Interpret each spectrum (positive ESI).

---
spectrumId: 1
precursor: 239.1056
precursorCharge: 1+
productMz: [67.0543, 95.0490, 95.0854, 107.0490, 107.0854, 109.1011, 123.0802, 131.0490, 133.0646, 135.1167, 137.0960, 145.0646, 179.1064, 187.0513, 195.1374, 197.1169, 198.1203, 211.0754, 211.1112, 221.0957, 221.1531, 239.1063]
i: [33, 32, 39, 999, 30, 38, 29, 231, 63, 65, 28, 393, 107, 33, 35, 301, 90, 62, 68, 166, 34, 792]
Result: Ion formula C16H15O2+; adduct and structure open. Retention 3.9 min.
Peak formulas, by exact mass: 107.0490 = C7H7O+; 131.0490 = C9H7O+; 133.0646 = C9H9O+; 145.0646 = C10H9O+ (loss of C6H6O); 211.0754 = C14H11O2+ (loss of C2H4); 211.1112 = C15H15O+ (loss of CO); 221.0957 = C16H13O+ (loss of H2O); 239.1063 = C16H15O2+ precursor

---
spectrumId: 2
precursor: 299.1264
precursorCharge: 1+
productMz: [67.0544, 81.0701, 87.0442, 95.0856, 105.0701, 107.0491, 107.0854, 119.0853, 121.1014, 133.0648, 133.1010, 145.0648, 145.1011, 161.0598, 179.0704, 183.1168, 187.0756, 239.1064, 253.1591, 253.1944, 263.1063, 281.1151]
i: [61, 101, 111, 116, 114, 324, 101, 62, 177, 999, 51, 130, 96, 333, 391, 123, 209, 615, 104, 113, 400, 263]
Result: Ion formula C18H19O4+; adduct and structure open. Retention 3.9 min.
Peak formulas, by exact mass: 67.0544 = C5H7+; 81.0701 = C6H9+; 87.0442 = C4H7O2+; 95.0856 = C7H11+; 105.0701 = C8H9+; 107.0491 = C7H7O+; 107.0854 = C8H11+; 119.0853 = C9H11+; 121.1014 = C9H13+; 133.0648 = C9H9O+; 133.1010 = C10H13+; 145.0648 = C10H9O+; 145.1011 = C11H13+; 161.0598 = C10H9O2+; 179.0704 = C10H11O3+; 183.1168 = C14H15+; 187.0756 = C12H11O2+; 239.1064 = C16H15O2+ (loss of C2H4O2); 263.1063 = C18H15O2+ (loss of 2 H2O)

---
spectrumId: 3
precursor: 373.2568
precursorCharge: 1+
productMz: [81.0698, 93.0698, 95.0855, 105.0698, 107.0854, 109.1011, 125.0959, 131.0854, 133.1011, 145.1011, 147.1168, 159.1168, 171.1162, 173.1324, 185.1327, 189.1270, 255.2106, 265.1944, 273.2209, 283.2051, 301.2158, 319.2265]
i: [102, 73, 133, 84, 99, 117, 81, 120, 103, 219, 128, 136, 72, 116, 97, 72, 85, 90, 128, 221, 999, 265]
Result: Likely formula C20H36O6 ([M+H]+, ion C20H37O6+). Retention 4.0 min.
Candidates for C20H36O6 [M+H]+, with the chance of each: 13,14-Dihydro-19R-hydroxy-PGE1, CC(O)CCCC(O)CCC1C(O)CC(=O)C1CCCCCCC(=O)O, p=0.18; something else, p=0.82
Peak formulas, by exact mass: 81.0698 = C6H9+; 93.0698 = C7H9+; 95.0855 = C7H11+; 105.0698 = C8H9+; 107.0854 = C8H11+; 109.1011 = C8H13+; 125.0959 = C8H13O+; 131.0854 = C10H11+; 133.1011 = C10H13+; 145.1011 = C11H13+; 147.1168 = C11H15+; 159.1168 = C12H15+; 171.1162 = C13H15+; 173.1324 = C13H17+; 185.1327 = C14H17+; 189.1270 = C13H17O+; 255.2106 = C19H27+; 273.2209 = C19H29O+; 283.2051 = C20H27O+ (loss of H10O5); 301.2158 = C20H29O2+ (loss of H8O4); 319.2265 = C20H31O3+ (loss of 3 H2O)

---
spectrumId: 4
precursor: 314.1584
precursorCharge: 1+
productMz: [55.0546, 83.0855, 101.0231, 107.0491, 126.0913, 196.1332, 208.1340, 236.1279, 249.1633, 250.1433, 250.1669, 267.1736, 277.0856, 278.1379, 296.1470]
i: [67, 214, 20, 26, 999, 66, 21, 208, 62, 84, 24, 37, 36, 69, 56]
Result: Ion formula C15H24NO6+; adduct and structure open. Class: Carboxylic acids and derivatives. Retention 4.0 min.
Peak formulas, by exact mass: 55.0546 = C4H7+; 83.0855 = C6H11+; 126.0913 = C7H12NO+; 196.1332 = C11H18NO2+; 236.1279 = C13H18NO3+ (loss of C2H6O3); 250.1433 = C14H20NO3+ (loss of CH2O2 + H2O); 278.1379 = C15H20NO4+ (loss of 2 H2O)

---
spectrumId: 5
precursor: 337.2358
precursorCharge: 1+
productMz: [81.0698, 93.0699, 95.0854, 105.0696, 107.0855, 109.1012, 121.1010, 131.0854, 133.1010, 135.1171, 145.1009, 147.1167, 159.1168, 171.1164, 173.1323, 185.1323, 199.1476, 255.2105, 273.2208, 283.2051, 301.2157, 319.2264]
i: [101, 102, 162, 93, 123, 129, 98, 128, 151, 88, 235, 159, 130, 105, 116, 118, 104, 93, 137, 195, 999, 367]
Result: Ion formula C20H33O4+; adduct and structure open. Retention 4.0 min.
Peak formulas, by exact mass: 81.0698 = C6H9+; 93.0699 = C7H9+; 95.0854 = C7H11+; 105.0696 = C8H9+; 107.0855 = C8H11+; 109.1012 = C8H13+; 121.1010 = C9H13+; 131.0854 = C10H11+; 133.1010 = C10H13+; 135.1171 = C10H15+; 145.1009 = C11H13+; 147.1167 = C11H15+; 159.1168 = C12H15+; 171.1164 = C13H15+; 173.1323 = C13H17+; 185.1323 = C14H17+; 255.2105 = C19H27+ (loss of CH6O4); 273.2208 = C19H29O+ (loss of CH2O2 + H2O); 283.2051 = C20H27O+ (loss of 3 H2O); 301.2157 = C20H29O2+ (loss of 2 H2O); 319.2264 = C20H31O3+ (loss of H2O)

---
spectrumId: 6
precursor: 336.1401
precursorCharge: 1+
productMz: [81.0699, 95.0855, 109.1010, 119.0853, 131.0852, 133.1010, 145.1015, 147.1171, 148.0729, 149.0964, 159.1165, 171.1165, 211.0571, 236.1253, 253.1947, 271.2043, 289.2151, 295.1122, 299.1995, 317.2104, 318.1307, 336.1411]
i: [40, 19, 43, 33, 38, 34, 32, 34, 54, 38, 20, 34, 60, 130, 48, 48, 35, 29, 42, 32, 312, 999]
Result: Likely formula C15H23NO6 ([M+Na]+, ion C15H23NNaO6+). Retention 4.0 min.
Peak formulas, by exact mass: 81.0699 = C6H9+; 95.0855 = C7H11+; 109.1010 = C8H13+; 119.0853 = C9H11+; 131.0852 = C10H11+; 133.1010 = C10H13+; 145.1015 = C11H13+; 147.1171 = C11H15+; 148.0729 = C7H11NNaO+; 149.0964 = C10H13O+; 159.1165 = C12H15+; 171.1165 = C13H15+; 211.0571 = C8H12NaO5+; 236.1253 = C11H19NNaO3+; 318.1307 = C15H21NNaO5+ (loss of H2O); 336.1411 = C15H23NNaO6+ precursor

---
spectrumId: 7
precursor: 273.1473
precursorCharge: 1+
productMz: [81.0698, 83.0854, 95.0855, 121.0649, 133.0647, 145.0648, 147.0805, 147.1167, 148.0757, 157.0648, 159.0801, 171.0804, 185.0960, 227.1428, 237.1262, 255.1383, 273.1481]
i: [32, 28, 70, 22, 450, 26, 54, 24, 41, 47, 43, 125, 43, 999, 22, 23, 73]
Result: Ion formula C17H21O3+; adduct and structure open. Retention 4.0 min.
Peak formulas, by exact mass: 95.0855 = C7H11+; 133.0647 = C9H9O+; 147.0805 = C10H11O+; 157.0648 = C11H9O+; 159.0801 = C11H11O+; 171.0804 = C12H11O+; 185.0960 = C13H13O+ (loss of C4H8O2); 227.1428 = C16H19O+ (loss of CH2O2); 273.1481 = C17H21O3+ precursor

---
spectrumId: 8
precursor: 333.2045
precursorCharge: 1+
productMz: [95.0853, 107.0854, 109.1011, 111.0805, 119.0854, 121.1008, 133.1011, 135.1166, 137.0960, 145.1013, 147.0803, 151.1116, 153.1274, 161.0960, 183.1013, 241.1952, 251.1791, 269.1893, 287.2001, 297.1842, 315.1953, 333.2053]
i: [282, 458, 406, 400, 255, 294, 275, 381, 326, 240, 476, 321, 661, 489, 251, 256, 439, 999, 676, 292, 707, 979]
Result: Likely formula C20H28O4 ([M+H]+, ion C20H29O4+). Retention 4.1 min.
Peak formulas, by exact mass: 95.0853 = C7H11+; 107.0854 = C8H11+; 109.1011 = C8H13+; 111.0805 = C7H11O+; 119.0854 = C9H11+; 121.1008 = C9H13+; 133.1011 = C10H13+; 135.1166 = C10H15+; 137.0960 = C9H13O+; 145.1013 = C11H13+; 147.0803 = C10H11O+; 151.1116 = C10H15O+; 153.1274 = C10H17O+; 161.0960 = C11H13O+; 183.1013 = C10H15O3+; 241.1952 = C18H25+ (loss of C2H4O4); 251.1791 = C19H23+ (loss of CH6O4); 269.1893 = C19H25O+ (loss of CH2O2 + H2O); 287.2001 = C19H27O2+ (loss of CH2O2); 297.1842 = C20H25O2+ (loss of 2 H2O); 315.1953 = C20H27O3+ (loss of H2O); 333.2053 = C20H29O4+ precursor

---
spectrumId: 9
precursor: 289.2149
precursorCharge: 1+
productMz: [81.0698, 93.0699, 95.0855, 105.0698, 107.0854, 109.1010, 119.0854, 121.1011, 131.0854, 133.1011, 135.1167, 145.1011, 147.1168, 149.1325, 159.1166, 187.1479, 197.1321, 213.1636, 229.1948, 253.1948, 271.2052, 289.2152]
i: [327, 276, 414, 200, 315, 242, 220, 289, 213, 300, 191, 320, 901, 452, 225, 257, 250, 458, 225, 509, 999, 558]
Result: Likely formula C19H28O2 ([M+H]+, ion C19H29O2+). Class: Steroids and steroid derivatives. Retention 4.1 min.
Candidates for C19H28O2 [M+H]+, with the chance of each: Dehydroepiandrosterone, CC12CCC3C(CC=C4CC(O)CCC43C)C1CCC2=O, p=0.12; CC12CCC3C(CCC4=CCC(O)CC43C)C1CCC2=O, p=0.07; something else, p=0.81
Peak formulas, by exact mass: 81.0698 = C6H9+; 93.0699 = C7H9+; 95.0855 = C7H11+; 105.0698 = C8H9+; 107.0854 = C8H11+; 109.1010 = C8H13+; 119.0854 = C9H11+; 121.1011 = C9H13+; 131.0854 = C10H11+; 133.1011 = C10H13+; 135.1167 = C10H15+; 145.1011 = C11H13+; 147.1168 = C11H15+; 149.1325 = C11H17+; 159.1166 = C12H15+; 187.1479 = C14H19+; 213.1636 = C16H21+ (loss of C3H8O2); 229.1948 = C17H25+ (loss of C2H4O2); 253.1948 = C19H25+ (loss of 2 H2O); 271.2052 = C19H27O+ (loss of H2O); 289.2152 = C19H29O2+ precursor

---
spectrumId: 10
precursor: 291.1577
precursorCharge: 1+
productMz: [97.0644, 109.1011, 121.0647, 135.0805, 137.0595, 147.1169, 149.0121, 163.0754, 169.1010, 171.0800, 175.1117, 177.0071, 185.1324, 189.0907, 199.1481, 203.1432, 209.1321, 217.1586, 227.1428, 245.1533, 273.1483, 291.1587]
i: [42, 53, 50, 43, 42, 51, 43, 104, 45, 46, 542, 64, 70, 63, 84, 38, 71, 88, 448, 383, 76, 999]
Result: Likely formula C17H22O4 ([M+H]+, ion C17H23O4+). Retention 4.1 min.
Peak formulas, by exact mass: 97.0644 = C6H9O+; 109.1011 = C8H13+; 121.0647 = C8H9O+; 135.0805 = C9H11O+; 137.0595 = C8H9O2+; 147.1169 = C11H15+; 163.0754 = C10H11O2+; 169.1010 = C13H13+; 171.0800 = C12H11O+; 175.1117 = C12H15O+; 185.1324 = C14H17+; 189.0907 = C12H13O2+; 199.1481 = C15H19+ (loss of C2H4O4); 203.1432 = C14H19O+ (loss of C3H4O3); 209.1321 = C16H17+ (loss of CH6O4); 217.1586 = C15H21O+ (loss of C2H2O3); 227.1428 = C16H19O+ (loss of CH2O2 + H2O); 245.1533 = C16H21O2+ (loss of CH2O2); 273.1483 = C17H21O3+ (loss of H2O); 291.1587 = C17H23O4+ precursor

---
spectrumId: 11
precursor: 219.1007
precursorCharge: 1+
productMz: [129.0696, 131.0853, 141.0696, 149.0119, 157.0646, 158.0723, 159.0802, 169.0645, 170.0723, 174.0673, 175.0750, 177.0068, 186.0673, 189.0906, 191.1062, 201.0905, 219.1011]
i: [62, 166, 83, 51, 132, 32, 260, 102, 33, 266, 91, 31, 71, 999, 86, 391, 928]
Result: Ion formula C13H15O3+; adduct and structure open. Retention 4.1 min.
Peak formulas, by exact mass: 129.0696 = C10H9+ (loss of C3H6O3); 131.0853 = C10H11+ (loss of C3H4O3); 141.0696 = C11H9+ (loss of C2H6O3); 157.0646 = C11H9O+ (loss of C2H6O2); 159.0802 = C11H11O+ (loss of C2H4O2); 169.0645 = C12H9O+ (loss of CH6O2); 174.0673 = C11H10O2+•; 175.0750 = C11H11O2+ (loss of C2H4O); 189.0906 = C12H13O2+ (loss of CH2O); 191.1062 = C12H15O2+ (loss of CO); 201.0905 = C13H13O2+ (loss of H2O); 219.1011 = C13H15O3+ precursor

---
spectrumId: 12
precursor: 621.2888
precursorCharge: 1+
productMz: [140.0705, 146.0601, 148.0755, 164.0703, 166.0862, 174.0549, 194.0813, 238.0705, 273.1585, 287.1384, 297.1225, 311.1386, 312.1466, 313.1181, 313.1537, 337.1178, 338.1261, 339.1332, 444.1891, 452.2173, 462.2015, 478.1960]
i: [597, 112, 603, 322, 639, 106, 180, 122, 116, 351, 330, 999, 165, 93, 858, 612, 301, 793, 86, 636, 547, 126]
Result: Likely formula C33H40N4O8 ([M+H]+, ion C33H41N4O8+). Class: Tetrapyrroles and derivatives. Retention 4.1 min.
Peak formulas, by exact mass: 140.0705 = C7H10NO2+; 146.0601 = C9H8NO+; 148.0755 = C9H10NO+; 164.0703 = C9H10NO2+; 166.0862 = C9H12NO2+; 174.0549 = C10H8NO2+; 194.0813 = C10H12NO3+; 238.0705 = C11H12NO5+; 287.1384 = C16H19N2O3+; 297.1225 = C17H17N2O3+; 311.1386 = C18H19N2O3+; 312.1466 = C18H20N2O3+•; 313.1181 = C17H17N2O4+; 313.1537 = C18H21N2O3+; 337.1178 = C19H17N2O4+; 338.1261 = C19H18N2O4+•; 339.1332 = C19H19N2O4+; 452.2173 = C25H30N3O5+; 462.2015 = C26H28N3O5+; 478.1960 = C26H28N3O6+

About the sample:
Organism or sample type: Mandrillus sphinx
Acquired on: Q Exactive
Preparation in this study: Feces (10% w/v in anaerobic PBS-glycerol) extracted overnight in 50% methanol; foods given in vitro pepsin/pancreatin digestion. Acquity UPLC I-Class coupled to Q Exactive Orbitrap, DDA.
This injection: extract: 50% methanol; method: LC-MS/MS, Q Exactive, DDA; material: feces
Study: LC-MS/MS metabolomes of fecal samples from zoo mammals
